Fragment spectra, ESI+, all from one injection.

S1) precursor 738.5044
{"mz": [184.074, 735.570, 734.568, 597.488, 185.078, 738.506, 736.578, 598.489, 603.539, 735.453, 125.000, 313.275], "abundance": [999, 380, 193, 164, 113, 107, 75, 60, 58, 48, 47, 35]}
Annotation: Composition C41H73NO8P+; not identified further. RT = 12.3 min.
Peak formulas, by exact mass: m/z 125.000 C2H6O4P+; m/z 184.074 C5H15NO4P+; m/z 597.488 C39H65O4+; m/z 603.539 C39H71O4+; m/z 738.506 C41H73NO8P+ precursor

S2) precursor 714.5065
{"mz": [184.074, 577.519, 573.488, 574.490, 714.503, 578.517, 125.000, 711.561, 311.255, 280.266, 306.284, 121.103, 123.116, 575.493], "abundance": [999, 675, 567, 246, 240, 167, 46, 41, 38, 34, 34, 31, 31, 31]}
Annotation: Composition C39H73NO8P+; not identified further. Likely class: Glycerophospholipids. RT = 12.3 min.
Peak formulas, by exact mass: m/z 125.000 C2H6O4P+; m/z 184.074 C5H15NO4P+; m/z 573.488 C37H65O4+; m/z 577.519 C37H69O4+; m/z 578.517 C36H68NO4+; m/z 714.503 C39H73NO8P+ precursor

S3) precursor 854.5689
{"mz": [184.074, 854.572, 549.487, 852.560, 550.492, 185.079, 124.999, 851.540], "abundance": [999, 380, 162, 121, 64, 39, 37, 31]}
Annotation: [M+H]+ of PC 42:10, C50H80NO8P (rule-based lipid annotation). Sum composition; the individual chains are not resolved. RT = 12.4 min.
Peak formulas, by exact mass: m/z 184.074 C5H15NO4P+; m/z 549.487 C35H65O4+; m/z 854.572 C50H81NO8P+ precursor

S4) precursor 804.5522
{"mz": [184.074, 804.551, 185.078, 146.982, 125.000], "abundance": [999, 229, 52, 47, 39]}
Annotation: [M+H]+ of PC 38:7, C46H78NO8P. RT = 12.4 min.
Peak formulas, by exact mass: m/z 184.074 C5H15NO4P+; m/z 804.551 C46H79NO8P+ precursor

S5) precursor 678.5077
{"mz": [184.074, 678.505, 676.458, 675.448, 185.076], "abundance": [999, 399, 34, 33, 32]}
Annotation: Fragments are those of a phosphatidylcholine. Mass fits PC 28:0, C36H72NO8P, as [M+H]+. RT = 12.5 min.
Peak formulas, by exact mass: m/z 184.074 C5H15NO4P+; m/z 678.505 C36H73NO8P+ precursor

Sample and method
Sample origin: Mus musculus
Acquired on: Bruker impact HD (Q-TOF)
Preparation in this study: Tissue and biofluid extracts analysed by LC-MS/MS on a Bruker impact HD Q-TOF.
Treatment: poly(I:C) (maternal immune stimulation)
Material: fetal intestine
Time: embryonic day 17.5
Data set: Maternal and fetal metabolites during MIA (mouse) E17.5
